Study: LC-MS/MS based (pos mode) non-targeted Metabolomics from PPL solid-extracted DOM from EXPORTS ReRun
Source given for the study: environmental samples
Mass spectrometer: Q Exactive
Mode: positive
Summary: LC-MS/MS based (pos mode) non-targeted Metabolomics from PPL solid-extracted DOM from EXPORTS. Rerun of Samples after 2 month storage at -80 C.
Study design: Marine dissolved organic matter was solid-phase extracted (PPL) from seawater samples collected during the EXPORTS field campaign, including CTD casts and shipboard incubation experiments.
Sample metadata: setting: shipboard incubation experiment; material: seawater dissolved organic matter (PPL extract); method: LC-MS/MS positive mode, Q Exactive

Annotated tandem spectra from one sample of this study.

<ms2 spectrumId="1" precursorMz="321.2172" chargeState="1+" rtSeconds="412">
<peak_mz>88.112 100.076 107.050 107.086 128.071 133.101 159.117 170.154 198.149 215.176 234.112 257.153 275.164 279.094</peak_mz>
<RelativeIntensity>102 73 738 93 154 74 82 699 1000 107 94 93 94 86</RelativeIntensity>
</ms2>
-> Ion C18H29N2O3+, likely [M+H]+ of C18H28N2O3; structure open. Confidence 0.96.
Peaks:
  234.112 = C13H16NO3+ (C5H13N lost)
  215.176 = C11H23N2O2+
  198.149 = C11H20NO2+
  170.154 = C10H20NO+
  159.117 = C12H15+
  133.101 = C10H13+
  128.071 = C6H10NO2+
  107.086 = C8H11+
  107.050 = C7H7O+
  100.076 = C5H10NO+
  88.112 = C5H14N+

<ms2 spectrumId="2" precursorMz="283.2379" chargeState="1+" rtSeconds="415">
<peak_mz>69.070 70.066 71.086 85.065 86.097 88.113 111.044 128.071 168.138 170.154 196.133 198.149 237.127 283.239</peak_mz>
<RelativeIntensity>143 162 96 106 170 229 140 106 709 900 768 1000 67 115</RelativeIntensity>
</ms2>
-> Ion formula C16H31N2O2+; adduct and structure open. Confidence 0.99.
Peaks:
  283.239 = C16H31N2O2+ (precursor)
  198.149 = C11H20NO2+ (C5H11N lost)
  196.133 = C11H18NO2+ (C5H13N lost)
  170.154 = C10H20NO+
  168.138 = C10H18NO+
  128.071 = C6H10NO2+
  111.044 = C6H7O2+
  88.113 = C5H14N+
  86.097 = C5H12N+
  85.065 = C5H9O+
  71.086 = C5H11+
  70.066 = C4H8N+
  69.070 = C5H9+

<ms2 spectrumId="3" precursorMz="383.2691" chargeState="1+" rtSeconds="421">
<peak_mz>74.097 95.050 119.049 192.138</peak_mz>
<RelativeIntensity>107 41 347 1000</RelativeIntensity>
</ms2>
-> Ion formula C24H35N2O2+; adduct and structure open. Confidence 0.97.
Peaks:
  192.138 = C12H18NO+
  119.049 = C8H7O+
  95.050 = C6H7O+
  74.097 = C4H12N+

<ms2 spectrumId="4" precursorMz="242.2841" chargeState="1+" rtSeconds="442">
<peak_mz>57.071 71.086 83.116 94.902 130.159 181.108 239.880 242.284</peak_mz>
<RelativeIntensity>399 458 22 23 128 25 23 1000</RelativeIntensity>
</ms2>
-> Ion formula C16H36N+; adduct and structure open. Likely class: Organonitrogen compounds. Confidence 1.00.
Peaks:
  242.284 = C16H36N+ (precursor)
  130.159 = C8H20N+
  71.086 = C5H11+
  57.071 = C4H9+

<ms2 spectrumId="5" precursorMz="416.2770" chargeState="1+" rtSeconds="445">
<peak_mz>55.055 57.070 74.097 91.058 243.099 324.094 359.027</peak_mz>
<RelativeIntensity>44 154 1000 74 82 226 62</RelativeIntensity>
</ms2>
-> Ion formula C18H43NO7P+; adduct and structure open. Likely class: Organic phosphoric acids and derivatives. Confidence 0.99.
Peaks:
  243.099 = C8H20O6P+
  57.070 = C4H9+
  55.055 = C4H7+

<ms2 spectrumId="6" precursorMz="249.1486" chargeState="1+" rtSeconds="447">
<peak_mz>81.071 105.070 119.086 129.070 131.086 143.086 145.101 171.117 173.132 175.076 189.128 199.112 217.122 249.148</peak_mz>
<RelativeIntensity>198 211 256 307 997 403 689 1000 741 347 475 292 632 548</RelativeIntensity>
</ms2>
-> Level 3: related to the [M+H-2H2O]+ ion of a known compound, COC(=O)C1=CC(O)C23OOC1CC2(C)CCC3C(C)C, with -C (-12.0000 Da). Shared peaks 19, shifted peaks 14. Ion formula C15H21O3+. Treat the relationship as a lead only.
Peaks:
  249.148 = C15H21O3+ (precursor)
  217.122 = C14H17O2+ (CH4O lost)
  199.112 = C14H15O+ (CH6O2 lost)
  189.128 = C13H17O+ (C2H4O2 lost)
  175.076 = C11H11O2+ (C4H10O lost)
  173.132 = C13H17+ (C2H4O3 lost)
  171.117 = C13H15+ (C2H6O3 lost)
  145.101 = C11H13+
  143.086 = C11H11+
  131.086 = C10H11+
  119.086 = C9H11+
  105.070 = C8H9+
  81.071 = C6H9+

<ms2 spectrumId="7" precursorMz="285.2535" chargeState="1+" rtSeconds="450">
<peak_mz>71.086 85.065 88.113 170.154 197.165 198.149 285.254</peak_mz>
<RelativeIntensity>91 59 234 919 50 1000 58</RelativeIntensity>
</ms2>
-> Ion formula C16H33N2O2+; adduct and structure open. Likely class: Fatty Acyls. Confidence 1.00.
Peaks:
  285.254 = C16H33N2O2+ (precursor)
  198.149 = C11H20NO2+ (C5H13N lost)
  197.165 = C11H21N2O+ (C5H12O lost)
  170.154 = C10H20NO+
  88.113 = C5H14N+
  85.065 = C5H9O+
  71.086 = C5H11+

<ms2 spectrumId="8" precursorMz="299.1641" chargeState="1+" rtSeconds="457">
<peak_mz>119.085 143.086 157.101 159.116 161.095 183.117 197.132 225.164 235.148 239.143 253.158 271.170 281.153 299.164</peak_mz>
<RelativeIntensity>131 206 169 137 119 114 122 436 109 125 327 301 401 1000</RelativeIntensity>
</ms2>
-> Ion formula C19H23O3+; adduct and structure open. Confidence 1.00.
Peaks:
  299.164 = C19H23O3+ (precursor)
  281.153 = C19H21O2+ (H2O lost)
  271.170 = C18H23O2+ (CO lost)
  239.143 = C17H19O+ (C2H4O2 lost)
  225.164 = C17H21+ (C2H2O3 lost)
  183.117 = C14H15+
  157.101 = C12H13+
  143.086 = C11H11+
  119.085 = C9H11+

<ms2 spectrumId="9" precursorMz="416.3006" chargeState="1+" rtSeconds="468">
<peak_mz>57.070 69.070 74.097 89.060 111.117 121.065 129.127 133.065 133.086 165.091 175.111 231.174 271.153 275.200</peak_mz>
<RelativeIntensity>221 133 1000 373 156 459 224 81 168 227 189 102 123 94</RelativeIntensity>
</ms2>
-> Ion formula C22H42NO6+; adduct and structure open. Likely class: Benzene and substituted derivatives. Confidence 1.00.
Peaks:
  175.111 = C12H15O+
  165.091 = C10H13O2+
  133.065 = C9H9O+
  129.127 = C8H17O+
  121.065 = C8H9O+
  111.117 = C8H15+
  69.070 = C5H9+
  57.070 = C4H9+

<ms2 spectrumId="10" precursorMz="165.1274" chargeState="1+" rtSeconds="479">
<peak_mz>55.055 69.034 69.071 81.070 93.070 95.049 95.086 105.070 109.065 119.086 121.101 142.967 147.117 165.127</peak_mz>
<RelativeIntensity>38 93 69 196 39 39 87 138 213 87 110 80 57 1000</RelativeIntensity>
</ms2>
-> Ion formula C11H17O+; adduct and structure open. Confidence 1.00.
Peaks:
  165.127 = C11H17O+ (precursor)
  147.117 = C11H15+ (H2O lost)
  121.101 = C9H13+ (C2H4O lost)
  119.086 = C9H11+ (C2H6O lost)
  109.065 = C7H9O+ (C4H8 lost)
  105.070 = C8H9+ (C3H8O lost)
  95.086 = C7H11+ (C4H6O lost)
  95.049 = C6H7O+ (C5H10 lost)
  93.070 = C7H9+ (C4H8O lost)
  81.070 = C6H9+ (C5H8O lost)
  69.071 = C5H9+ (C6H8O lost)
  69.034 = C4H5O+ (C7H12 lost)
  55.055 = C4H7+

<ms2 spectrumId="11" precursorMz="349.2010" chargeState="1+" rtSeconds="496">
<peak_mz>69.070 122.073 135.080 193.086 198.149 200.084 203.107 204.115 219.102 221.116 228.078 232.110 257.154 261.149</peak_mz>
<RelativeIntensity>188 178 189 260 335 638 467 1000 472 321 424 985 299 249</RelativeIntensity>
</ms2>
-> Ion formula C20H29O5+; adduct and structure open. Confidence 1.00.
Peaks:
  261.149 = C16H21O3+ (C4H8O2 lost)
  257.154 = C17H21O2+ (C3H8O3 lost)
  232.110 = C14H16O3+•
  219.102 = C13H15O3+
  204.115 = C13H16O2+•
  203.107 = C13H15O2+
  200.084 = C13H12O2+•
  193.086 = C11H13O3+
  135.080 = C9H11O+
  122.073 = C8H10O+•
  69.070 = C5H9+

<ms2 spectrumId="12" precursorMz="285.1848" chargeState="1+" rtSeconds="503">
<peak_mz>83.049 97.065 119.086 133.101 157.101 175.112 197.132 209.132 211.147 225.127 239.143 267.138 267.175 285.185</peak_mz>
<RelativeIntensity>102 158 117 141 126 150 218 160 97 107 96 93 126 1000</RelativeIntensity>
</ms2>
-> Ion formula C19H25O2+; adduct and structure open. Confidence 1.00.
Peaks:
  285.185 = C19H25O2+ (precursor)
  267.175 = C19H23O+ (H2O lost)
  239.143 = C17H19O+ (C2H6O lost)
  225.127 = C16H17O+ (C3H8O lost)
  209.132 = C16H17+ (C3H8O2 lost)
  197.132 = C15H17+ (C4H8O2 lost)
  175.112 = C12H15O+
  157.101 = C12H13+
  133.101 = C10H13+
  119.086 = C9H11+
  97.065 = C6H9O+
  83.049 = C5H7O+
Ranked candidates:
  Androsta-4,6-diene-3,17-dione, CC12CCC3C(C=CC4=CC(=O)CCC43C)C1CCC2=O as [M+H]+ (25%)
  6beta-hydroxyandrost-4-ene-3,17-dione, CC12CCC3C(CC(O)C4=CC(=O)CCC43C)C1CCC2=O as [M+H-H2O]+ (4%)
  CC12CCC3C4(C)CCC(=O)C=C4CCC3(O)C1CCC2=O as [M+H-H2O]+ (3%)
  other (68%)

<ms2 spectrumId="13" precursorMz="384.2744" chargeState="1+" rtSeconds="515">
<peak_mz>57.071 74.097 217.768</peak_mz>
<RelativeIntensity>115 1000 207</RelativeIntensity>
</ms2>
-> Ion formula C21H38NO5+; adduct and structure open. Confidence 0.90.
Peaks:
  74.097 = C4H12N+
  57.071 = C4H9+

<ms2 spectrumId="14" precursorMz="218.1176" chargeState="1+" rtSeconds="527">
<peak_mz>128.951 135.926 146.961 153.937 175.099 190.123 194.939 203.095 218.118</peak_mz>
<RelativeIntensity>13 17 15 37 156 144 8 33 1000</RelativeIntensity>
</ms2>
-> Ion formula C13H16NO2+; adduct and structure open. Confidence 0.98.
Peaks:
  218.118 = C13H16NO2+ (precursor)
  203.095 = C12H13NO2+•
  190.123 = C12H16NO+ (CO lost)
  175.099 = C11H13NO+•
Ranked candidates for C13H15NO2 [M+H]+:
  7-methoxy-1,2,4-trimethylindole-3-carbaldehyde, COc1ccc(C)c2c(C=O)c(C)n(C)c12 (6%)
  5-methoxy-1,2,7-trimethylindole-3-carbaldehyde, COc1cc(C)c2c(c1)c(C=O)c(C)n2C (4%)
  other (90%)

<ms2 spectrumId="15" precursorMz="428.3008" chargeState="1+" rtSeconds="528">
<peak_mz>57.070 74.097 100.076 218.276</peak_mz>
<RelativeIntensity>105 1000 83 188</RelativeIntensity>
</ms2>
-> Ion formula C23H42NO6+; adduct and structure open. Confidence 0.91.
Peaks:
  100.076 = C5H10NO+
  74.097 = C4H12N+
  57.070 = C4H9+

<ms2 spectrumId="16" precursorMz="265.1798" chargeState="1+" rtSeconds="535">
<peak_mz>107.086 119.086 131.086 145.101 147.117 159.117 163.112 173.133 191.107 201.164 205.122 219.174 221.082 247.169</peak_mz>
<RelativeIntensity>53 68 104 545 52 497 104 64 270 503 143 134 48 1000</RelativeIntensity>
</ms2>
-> Ion C16H25O3+, likely [M+H]+ of C16H24O3; structure open. Confidence 0.90.
Peaks:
  247.169 = C16H23O2+ (H2O lost)
  205.122 = C13H17O2+ (C3H8O lost)
  201.164 = C15H21+ (CH2O2 + H2O lost)
  191.107 = C12H15O2+ (C4H10O lost)
  173.133 = C13H17+ (C3H8O3 lost)
  163.112 = C11H15O+
  159.117 = C12H15+
  147.117 = C11H15+
  145.101 = C11H13+
  131.086 = C10H11+
  119.086 = C9H11+
  107.086 = C8H11+

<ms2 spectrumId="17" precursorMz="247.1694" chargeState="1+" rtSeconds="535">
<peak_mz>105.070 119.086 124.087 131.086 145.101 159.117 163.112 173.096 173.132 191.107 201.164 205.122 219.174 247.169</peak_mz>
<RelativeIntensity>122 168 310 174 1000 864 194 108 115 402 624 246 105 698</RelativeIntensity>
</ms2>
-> Ion formula C16H23O2+; adduct and structure open. Confidence 1.00. Possibly an in-source product of 16.
Peaks:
  247.169 = C16H23O2+ (precursor)
  205.122 = C13H17O2+ (C3H6 lost)
  201.164 = C15H21+ (CH2O2 lost)
  191.107 = C12H15O2+ (C4H8 lost)
  173.132 = C13H17+ (C3H6O2 lost)
  173.096 = C12H13O+ (C4H10O lost)
  163.112 = C11H15O+ (C5H8O lost)
  159.117 = C12H15+ (C4H8O2 lost)
  145.101 = C11H13+
  131.086 = C10H11+
  119.086 = C9H11+
  105.070 = C8H9+

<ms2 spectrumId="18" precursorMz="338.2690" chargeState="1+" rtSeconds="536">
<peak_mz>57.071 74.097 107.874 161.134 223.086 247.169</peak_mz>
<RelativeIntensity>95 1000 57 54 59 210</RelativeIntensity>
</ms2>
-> Ion formula C20H36NO3+; adduct and structure open. Confidence 0.99.
Peaks:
  74.097 = C4H12N+
  57.071 = C4H9+

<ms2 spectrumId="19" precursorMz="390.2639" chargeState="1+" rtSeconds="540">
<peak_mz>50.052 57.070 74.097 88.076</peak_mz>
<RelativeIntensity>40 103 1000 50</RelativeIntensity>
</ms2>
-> Ion formula C23H36NO4+; adduct and structure open. Confidence 0.97.
Peaks:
  88.076 = C4H10NO+
  74.097 = C4H12N+
  57.070 = C4H9+

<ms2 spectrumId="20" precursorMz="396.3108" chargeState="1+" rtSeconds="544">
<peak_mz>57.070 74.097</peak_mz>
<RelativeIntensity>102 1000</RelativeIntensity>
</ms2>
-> Ion formula C23H42NO4+; adduct and structure open. Confidence 0.97.
Peaks:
  74.097 = C4H12N+
  57.070 = C4H9+

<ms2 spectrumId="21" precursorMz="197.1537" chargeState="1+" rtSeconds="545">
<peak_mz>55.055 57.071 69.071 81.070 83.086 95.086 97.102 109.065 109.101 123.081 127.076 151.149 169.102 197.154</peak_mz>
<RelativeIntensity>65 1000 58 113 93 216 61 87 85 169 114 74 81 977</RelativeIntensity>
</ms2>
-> Ion C12H21O2+, likely [M+H]+ of C12H20O2; structure open. Confidence 0.94.
Peaks:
  197.154 = C12H21O2+ (precursor)
  151.149 = C11H19+ (CH2O2 lost)
  127.076 = C7H11O2+ (C5H10 lost)
  123.081 = C8H11O+ (C4H10O lost)
  109.101 = C8H13+ (C4H8O2 lost)
  109.065 = C7H9O+ (C5H12O lost)
  97.102 = C7H13+
  95.086 = C7H11+
  83.086 = C6H11+
  81.070 = C6H9+
  69.071 = C5H9+
  57.071 = C4H9+
  55.055 = C4H7+

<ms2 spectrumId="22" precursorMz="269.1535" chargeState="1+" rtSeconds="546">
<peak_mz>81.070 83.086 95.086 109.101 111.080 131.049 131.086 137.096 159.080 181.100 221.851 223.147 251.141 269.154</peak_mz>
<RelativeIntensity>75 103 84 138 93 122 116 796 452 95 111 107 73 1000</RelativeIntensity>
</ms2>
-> Ion formula C18H21O2+; adduct and structure open. Confidence 0.99.
Peaks:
  269.154 = C18H21O2+ (precursor)
  159.080 = C11H11O+
  137.096 = C9H13O+
  131.086 = C10H11+
  131.049 = C9H7O+
  111.080 = C7H11O+
  109.101 = C8H13+
  95.086 = C7H11+
  83.086 = C6H11+
  81.070 = C6H9+

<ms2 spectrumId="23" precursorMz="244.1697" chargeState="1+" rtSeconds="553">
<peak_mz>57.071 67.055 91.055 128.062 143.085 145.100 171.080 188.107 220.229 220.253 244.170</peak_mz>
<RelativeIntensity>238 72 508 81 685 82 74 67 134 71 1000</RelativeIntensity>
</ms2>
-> Ion formula C16H22NO+; adduct and structure open. Confidence 1.00.
Peaks:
  244.170 = C16H22NO+ (precursor)
  188.107 = C12H14NO+ (C4H8 lost)
  171.080 = C12H11O+ (C4H11N lost)
  143.085 = C11H11+
  128.062 = C10H8+•
  91.055 = C7H7+
  67.055 = C5H7+
  57.071 = C4H9+

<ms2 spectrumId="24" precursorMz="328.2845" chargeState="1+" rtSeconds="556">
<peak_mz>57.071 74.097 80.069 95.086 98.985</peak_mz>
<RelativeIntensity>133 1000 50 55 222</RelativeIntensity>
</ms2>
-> Ion formula C19H38NO3+; adduct and structure open. Confidence 0.99.
Peaks:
  95.086 = C7H11+
  74.097 = C4H12N+
  57.071 = C4H9+

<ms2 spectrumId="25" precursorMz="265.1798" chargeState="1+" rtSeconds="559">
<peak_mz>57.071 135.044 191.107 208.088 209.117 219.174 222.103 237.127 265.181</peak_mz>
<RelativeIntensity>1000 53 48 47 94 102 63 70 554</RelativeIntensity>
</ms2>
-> Ion C16H25O3+, likely [M+H]+ of C16H24O3; structure open. Confidence 0.97.
Peaks:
  265.181 = C16H25O3+ (precursor)
  191.107 = C12H15O2+ (C4H10O lost)
  135.044 = C8H7O2+
  57.071 = C4H9+
Ranked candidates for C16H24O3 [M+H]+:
  2-(3,5-ditert-butyl-4-hydroxyphenyl)acetic acid, CC(C)(C)c1cc(CC(=O)O)cc(C(C)(C)C)c1O (16%)
  1-(3,5-ditert-butyl-4-hydroxyphenyl)-2-hydroxyethanone, CC(C)(C)c1cc(C(=O)CO)cc(C(C)(C)C)c1O (in silico) (3%)
  other (81%)

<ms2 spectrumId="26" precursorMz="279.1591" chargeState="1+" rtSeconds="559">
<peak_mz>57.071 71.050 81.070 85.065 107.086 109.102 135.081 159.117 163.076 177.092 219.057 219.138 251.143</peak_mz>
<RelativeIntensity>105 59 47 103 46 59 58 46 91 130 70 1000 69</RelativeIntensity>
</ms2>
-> Ion formula C16H23O4+; adduct and structure open. Confidence 1.00.
Peaks:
  219.138 = C14H19O2+ (C2H4O2 lost)
  177.092 = C11H13O2+
  163.076 = C10H11O2+
  159.117 = C12H15+
  135.081 = C9H11O+
  109.102 = C8H13+
  107.086 = C8H11+
  85.065 = C5H9O+
  81.070 = C6H9+
  71.050 = C4H7O+
  57.071 = C4H9+

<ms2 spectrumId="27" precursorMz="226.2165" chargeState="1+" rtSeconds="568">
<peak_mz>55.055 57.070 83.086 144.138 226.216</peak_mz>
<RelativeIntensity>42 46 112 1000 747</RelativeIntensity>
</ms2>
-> Ion formula C14H28NO+; adduct and structure open. Confidence 0.99.
Peaks:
  226.216 = C14H28NO+ (precursor)
  144.138 = C8H18NO+ (C6H10 lost)
  83.086 = C6H11+
  57.070 = C4H9+
  55.055 = C4H7+

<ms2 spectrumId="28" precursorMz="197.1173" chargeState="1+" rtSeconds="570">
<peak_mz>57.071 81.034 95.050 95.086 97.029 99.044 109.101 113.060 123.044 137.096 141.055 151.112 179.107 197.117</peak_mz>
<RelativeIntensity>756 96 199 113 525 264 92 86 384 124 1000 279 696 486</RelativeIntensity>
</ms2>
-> Ion formula C11H17O3+; adduct and structure open. Confidence 1.00.
Peaks:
  197.117 = C11H17O3+ (precursor)
  179.107 = C11H15O2+ (H2O lost)
  151.112 = C10H15O+ (CH2O2 lost)
  141.055 = C7H9O3+ (C4H8 lost)
  137.096 = C9H13O+ (C2H4O2 lost)
  123.044 = C7H7O2+ (C4H10O lost)
  113.060 = C6H9O2+ (C5H8O lost)
  109.101 = C8H13+ (C3H4O3 lost)
  99.044 = C5H7O2+ (C6H10O lost)
  97.029 = C5H5O2+
  95.086 = C7H11+
  95.050 = C6H7O+
  81.034 = C5H5O+
  57.071 = C4H9+

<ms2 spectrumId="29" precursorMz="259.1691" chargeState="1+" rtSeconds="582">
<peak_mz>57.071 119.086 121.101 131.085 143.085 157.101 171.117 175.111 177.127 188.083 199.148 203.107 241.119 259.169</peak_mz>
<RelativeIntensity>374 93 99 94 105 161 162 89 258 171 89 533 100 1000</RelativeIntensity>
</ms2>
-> Ion formula C17H23O2+; adduct and structure open. Confidence 0.96.
Peaks:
  259.169 = C17H23O2+ (precursor)
  203.107 = C13H15O2+ (C4H8 lost)
  199.148 = C15H19+ (C2H4O2 lost)
  188.083 = C12H12O2+•
  177.127 = C12H17O+ (C5H6O lost)
  175.111 = C12H15O+ (C5H8O lost)
  171.117 = C13H15+ (C4H8O2 lost)
  157.101 = C12H13+
  143.085 = C11H11+
  131.085 = C10H11+
  121.101 = C9H13+
  119.086 = C9H11+
  57.071 = C4H9+

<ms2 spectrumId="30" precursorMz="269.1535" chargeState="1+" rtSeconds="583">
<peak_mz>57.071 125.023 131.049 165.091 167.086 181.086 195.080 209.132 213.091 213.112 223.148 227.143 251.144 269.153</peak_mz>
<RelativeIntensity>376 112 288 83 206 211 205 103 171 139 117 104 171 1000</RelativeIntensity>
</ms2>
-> Ion formula C18H21O2+; adduct and structure open. Confidence 0.92.
Peaks:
  269.153 = C18H21O2+ (precursor)
  251.144 = C18H19O+ (H2O lost)
  227.143 = C16H19O+ (C2H2O lost)
  223.148 = C17H19+ (CH2O2 lost)
  213.091 = C14H13O2+ (C4H8 lost)
  209.132 = C16H17+ (C2H4O2 lost)
  195.080 = C14H11O+ (C4H10O lost)
  167.086 = C13H11+
  165.091 = C10H13O2+
  131.049 = C9H7O+
  57.071 = C4H9+

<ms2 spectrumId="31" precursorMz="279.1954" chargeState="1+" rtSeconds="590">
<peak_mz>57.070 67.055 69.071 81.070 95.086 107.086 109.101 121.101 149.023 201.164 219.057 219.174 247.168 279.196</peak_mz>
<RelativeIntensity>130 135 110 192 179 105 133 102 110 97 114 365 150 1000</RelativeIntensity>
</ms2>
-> Ion formula C17H27O3+; adduct and structure open. Confidence 1.00.
Peaks:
  279.196 = C17H27O3+ (precursor)
  219.174 = C15H23O+ (C2H4O2 lost)
  201.164 = C15H21+ (C2H6O3 lost)
  121.101 = C9H13+
  109.101 = C8H13+
  107.086 = C8H11+
  95.086 = C7H11+
  81.070 = C6H9+
  69.071 = C5H9+
  67.055 = C5H7+
  57.070 = C4H9+

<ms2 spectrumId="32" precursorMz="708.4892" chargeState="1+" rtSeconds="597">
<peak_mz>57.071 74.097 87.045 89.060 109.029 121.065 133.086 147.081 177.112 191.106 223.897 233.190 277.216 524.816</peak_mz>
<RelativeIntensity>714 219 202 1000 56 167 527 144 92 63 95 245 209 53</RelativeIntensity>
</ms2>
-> Ion formula C36H70NO12+; adduct and structure open. Likely class: Benzene and substituted derivatives. Confidence 0.99.
Peaks:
  277.216 = C18H29O2+
  233.190 = C16H25O+
  177.112 = C8H17O4+
  147.081 = C10H11O+
  133.086 = C6H13O3+
  121.065 = C8H9O+
  109.029 = C6H5O2+
  89.060 = C4H9O2+
  87.045 = C4H7O2+
  57.071 = C4H9+

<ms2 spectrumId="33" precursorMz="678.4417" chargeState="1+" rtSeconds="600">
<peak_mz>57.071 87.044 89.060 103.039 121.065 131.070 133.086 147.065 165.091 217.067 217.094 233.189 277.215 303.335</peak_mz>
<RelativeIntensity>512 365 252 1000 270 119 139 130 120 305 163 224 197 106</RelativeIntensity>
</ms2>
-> Ion C34H64NO12+, likely [M+NH4]+ of C34H60O12; structure open. Confidence 0.95.
Peaks:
  165.091 = C10H13O2+
  147.065 = C6H11O4+
  133.086 = C6H13O3+
  131.070 = C6H11O3+
  121.065 = C8H9O+
  103.039 = C4H7O3+
  89.060 = C4H9O2+
  87.044 = C4H7O2+
  57.071 = C4H9+
Ranked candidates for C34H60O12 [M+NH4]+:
  CC(C)(C)CC(C)(C)c1ccc(OCCOCCOCCOCCOCCOCCOCCOCCOCCOCC(=O)O)cc1 (in silico) (13%)
  CCCCCCCCc1ccc(OCCOCCOCCOCCOCCOCCOCCOCCOCCOCC(=O)O)cc1 (9%)
  other (78%)
